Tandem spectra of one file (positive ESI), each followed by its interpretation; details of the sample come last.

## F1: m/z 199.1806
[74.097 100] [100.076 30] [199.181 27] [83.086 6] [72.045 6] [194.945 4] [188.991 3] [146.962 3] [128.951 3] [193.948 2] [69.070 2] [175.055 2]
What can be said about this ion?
Likely formula C11H22N2O ([M+H]+, ion C11H23N2O+). Class: Organic carbonic acids and derivatives. Retention time: 81 s.
Chance of each structure for C11H22N2O [M+H]+: 3-cyclohexyl-1,1-diethylurea, CCN(CC)C(=O)NC1CCCCC1 20% | other 80%
Fragment ions: 72.045 C3H6NO+ | 74.097 C4H12N+ | 83.086 C6H11+ | 100.076 C5H10NO+ | 199.181 C11H23N2O+ precursor

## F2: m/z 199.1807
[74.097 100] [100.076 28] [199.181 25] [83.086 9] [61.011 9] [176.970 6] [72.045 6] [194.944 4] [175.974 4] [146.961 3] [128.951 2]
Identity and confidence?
Likely formula C11H22N2O ([M+H]+, ion C11H23N2O+). Class: Organic carbonic acids and derivatives. Retention time: 61 s.
Chance of each structure for C11H22N2O [M+H]+: 3-cyclohexyl-1,1-diethylurea, CCN(CC)C(=O)NC1CCCCC1 20% | other 80%
Fragment ions: 72.045 C3H6NO+ | 74.097 C4H12N+ | 83.086 C6H11+ | 100.076 C5H10NO+ | 199.181 C11H23N2O+ precursor

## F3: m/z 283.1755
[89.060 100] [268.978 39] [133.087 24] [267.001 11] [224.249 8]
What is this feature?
Best structure, with high confidence: Hexaethylene glycol, OCCOCCOCCOCCOCCOCCO (C12H26O7, [M+H]+). Class: Organooxygen compounds. Retention time: 130 s.
Chance of each structure for C12H26O7 [M+H]+: Hexaethylene glycol, OCCOCCOCCOCCOCCOCCO 90% | other 10%
Fragment ions: 89.060 C4H9O2+ (*CCOCCO) | 133.087 C6H13O3+ (*CCOCCOCCO)

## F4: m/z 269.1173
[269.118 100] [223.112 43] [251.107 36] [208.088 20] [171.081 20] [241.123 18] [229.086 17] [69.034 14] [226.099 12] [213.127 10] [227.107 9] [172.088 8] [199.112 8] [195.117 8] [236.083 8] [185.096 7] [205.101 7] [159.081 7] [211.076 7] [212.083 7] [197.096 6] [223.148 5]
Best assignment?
The ion is C17H17O3+. Retention time: 123 s.
Fragment ions: 69.034 C4H5O+ | 159.081 C11H11O+ | 171.081 C12H11O+ | 172.088 C12H12O+• | 185.096 C13H13O+ | 195.117 C15H15+ | 197.096 C14H13O+ | 199.112 C14H15O+ | 205.101 C16H13+ | 208.088 C15H12O+• | 211.076 C14H11O2+ | 212.083 C14H12O2+• | 213.127 C15H17O+ | 223.112 C16H15O+ | 226.099 C15H14O2+• | 227.107 C15H15O2+ | 229.086 C14H13O3+ | 236.083 C16H12O2+• | 241.123 C16H17O2+ | 251.107 C17H15O2+ | 269.118 C17H17O3+ precursor

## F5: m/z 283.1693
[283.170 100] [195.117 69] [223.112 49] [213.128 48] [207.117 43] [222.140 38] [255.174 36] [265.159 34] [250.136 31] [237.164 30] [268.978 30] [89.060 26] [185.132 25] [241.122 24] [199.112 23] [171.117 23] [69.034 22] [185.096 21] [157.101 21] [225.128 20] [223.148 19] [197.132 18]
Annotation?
The ion is C19H23O2+. Retention time: 122 s.
Fragment ions: 69.034 C4H5O+ | 157.101 C12H13+ | 171.117 C13H15+ | 185.096 C13H13O+ | 185.132 C14H17+ | 195.117 C15H15+ | 197.132 C15H17+ | 199.112 C14H15O+ | 207.117 C16H15+ | 213.128 C15H17O+ | 222.140 C17H18+• | 223.112 C16H15O+ | 223.148 C17H19+ | 225.128 C16H17O+ | 237.164 C18H21+ | 250.136 C18H18O+• | 255.174 C18H23O+ | 265.159 C19H21O+ | 283.170 C19H23O2+ precursor

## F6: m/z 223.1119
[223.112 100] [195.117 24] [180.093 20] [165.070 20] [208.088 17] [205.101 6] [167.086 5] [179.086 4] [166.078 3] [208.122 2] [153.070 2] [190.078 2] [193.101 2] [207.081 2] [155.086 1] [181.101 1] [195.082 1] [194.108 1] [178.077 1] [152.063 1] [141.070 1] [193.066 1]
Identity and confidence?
The ion is C16H15O+. Retention time: 123 s.
Fragment ions: 153.070 C12H9+ | 155.086 C12H11+ | 165.070 C13H9+ | 166.078 C13H10+• | 167.086 C13H11+ | 179.086 C14H11+ | 180.093 C14H12+• | 181.101 C14H13+ | 193.101 C15H13+ | 195.082 C14H11O+ | 195.117 C15H15+ | 205.101 C16H13+ | 207.081 C15H11O+ | 208.088 C15H12O+• | 223.112 C16H15O+ precursor

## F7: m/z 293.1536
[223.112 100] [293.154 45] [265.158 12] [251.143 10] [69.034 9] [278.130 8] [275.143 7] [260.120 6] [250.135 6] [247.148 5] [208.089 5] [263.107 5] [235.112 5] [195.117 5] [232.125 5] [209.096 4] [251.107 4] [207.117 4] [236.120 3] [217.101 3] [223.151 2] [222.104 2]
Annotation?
The ion is C20H21O2+. Retention time: 123 s.
Fragment ions: 69.034 C4H5O+ | 195.117 C15H15+ | 209.096 C15H13O+ | 223.112 C16H15O+ | 235.112 C17H15O+ | 247.148 C19H19+ | 251.143 C18H19O+ | 263.107 C18H15O2+ | 265.158 C19H21O+ | 275.143 C20H19O+ | 293.154 C20H21O2+ precursor

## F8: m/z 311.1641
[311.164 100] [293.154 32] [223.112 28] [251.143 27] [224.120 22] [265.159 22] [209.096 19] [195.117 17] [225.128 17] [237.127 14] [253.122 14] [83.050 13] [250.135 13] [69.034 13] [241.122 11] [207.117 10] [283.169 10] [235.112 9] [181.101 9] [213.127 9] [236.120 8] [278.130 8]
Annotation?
The ion is C20H23O3+. Retention time: 122 s.
Fragment ions: 69.034 C4H5O+ | 83.050 C5H7O+ | 181.101 C14H13+ | 195.117 C15H15+ | 207.117 C16H15+ | 209.096 C15H13O+ | 213.127 C15H17O+ | 223.112 C16H15O+ | 224.120 C16H16O+• | 225.128 C16H17O+ | 235.112 C17H15O+ | 236.120 C17H16O+• | 237.127 C17H17O+ | 241.122 C16H17O2+ | 250.135 C18H18O+• | 251.143 C18H19O+ | 253.122 C17H17O2+ | 265.159 C19H21O+ | 278.130 C19H18O2+• | 283.169 C19H23O2+ | 293.154 C20H21O2+ | 311.164 C20H23O3+ precursor

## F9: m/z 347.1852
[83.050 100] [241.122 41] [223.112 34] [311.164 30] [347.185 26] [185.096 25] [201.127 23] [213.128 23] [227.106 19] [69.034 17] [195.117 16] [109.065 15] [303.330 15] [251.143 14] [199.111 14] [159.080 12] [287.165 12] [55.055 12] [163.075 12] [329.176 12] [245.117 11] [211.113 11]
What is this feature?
The ion is C20H27O5+. Retention time: 123 s.
Fragment ions: 55.055 C4H7+ | 69.034 C4H5O+ | 83.050 C5H7O+ | 109.065 C7H9O+ | 159.080 C11H11O+ | 163.075 C10H11O2+ | 185.096 C13H13O+ | 195.117 C15H15+ | 199.111 C14H15O+ | 201.127 C14H17O+ | 211.113 C15H15O+ | 213.128 C15H17O+ | 241.122 C16H17O2+ | 245.117 C15H17O3+ | 251.143 C18H19O+ | 287.165 C18H23O3+ | 311.164 C20H23O3+ | 329.176 C20H25O4+ | 347.185 C20H27O5+ precursor

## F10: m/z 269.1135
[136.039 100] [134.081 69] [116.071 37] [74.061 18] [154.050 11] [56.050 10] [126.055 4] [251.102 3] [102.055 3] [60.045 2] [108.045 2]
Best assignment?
Likely formula C12H16N2O5 ([M+H]+, ion C12H17N2O5+). Class: Carboxylic acids and derivatives. Retention time: 133 s.
Chance of each structure for C12H16N2O5 [M+H]+: COC(=O)C(NC(=O)c1cccc(N)c1O)C(C)O (in silico) 20% | other 80%
Fragment ions: 56.050 C3H6N+ | 74.061 C3H8NO+ | 116.071 C5H10NO2+ | 126.055 C6H8NO2+ | 134.081 C5H12NO3+ | 136.039 C7H6NO2+ | 154.050 C7H8NO3+

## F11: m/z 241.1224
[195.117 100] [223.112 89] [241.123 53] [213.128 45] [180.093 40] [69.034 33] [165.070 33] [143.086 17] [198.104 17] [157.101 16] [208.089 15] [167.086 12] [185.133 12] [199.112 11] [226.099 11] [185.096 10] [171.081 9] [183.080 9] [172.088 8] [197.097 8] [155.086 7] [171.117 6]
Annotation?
The ion is C16H17O2+. Retention time: 123 s.
Fragment ions: 69.034 C4H5O+ | 143.086 C11H11+ | 155.086 C12H11+ | 157.101 C12H13+ | 165.070 C13H9+ | 167.086 C13H11+ | 171.081 C12H11O+ | 171.117 C13H15+ | 180.093 C14H12+• | 183.080 C13H11O+ | 185.096 C13H13O+ | 185.133 C14H17+ | 195.117 C15H15+ | 197.097 C14H13O+ | 198.104 C14H14O+• | 199.112 C14H15O+ | 208.089 C15H12O+• | 213.128 C15H17O+ | 223.112 C16H15O+ | 226.099 C15H14O2+• | 241.123 C16H17O2+ precursor

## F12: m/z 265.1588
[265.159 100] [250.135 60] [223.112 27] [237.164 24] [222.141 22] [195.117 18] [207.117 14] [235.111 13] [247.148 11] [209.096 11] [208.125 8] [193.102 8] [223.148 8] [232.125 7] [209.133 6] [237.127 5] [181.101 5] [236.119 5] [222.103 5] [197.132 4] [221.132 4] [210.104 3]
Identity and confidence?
The ion is C19H21O+. Co-elutes with F8, which gives this ion as a fragment: possibly formed in the source. Retention time: 123 s.
Fragment ions: 181.101 C14H13+ | 193.102 C15H13+ | 195.117 C15H15+ | 197.132 C15H17+ | 207.117 C16H15+ | 208.125 C16H16+• | 209.096 C15H13O+ | 209.133 C16H17+ | 221.132 C17H17+ | 222.141 C17H18+• | 223.112 C16H15O+ | 223.148 C17H19+ | 232.125 C18H16+• | 235.111 C17H15O+ | 237.127 C17H17O+ | 237.164 C18H21+ | 247.148 C19H19+ | 250.135 C18H18O+• | 265.159 C19H21O+ precursor

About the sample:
MS platform: Q Exactive HF
Preparation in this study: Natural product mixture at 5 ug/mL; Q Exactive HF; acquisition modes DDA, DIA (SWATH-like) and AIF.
Study design: A mixture of natural product standards was analysed with three acquisition modes: data-dependent MS/MS, data-independent (SWATH) and all-ion fragmentation. The design compares acquisition methods with triplicate injections.
Dose: 5 ug/mL
Material: mixture of natural product standards
Run type: standard
Method: data-dependent acquisition (DDA), Q Exactive HF
Study: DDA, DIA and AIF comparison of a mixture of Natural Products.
Tags: DDA MS/MS, DIA, AIF, Natural Products
Accession: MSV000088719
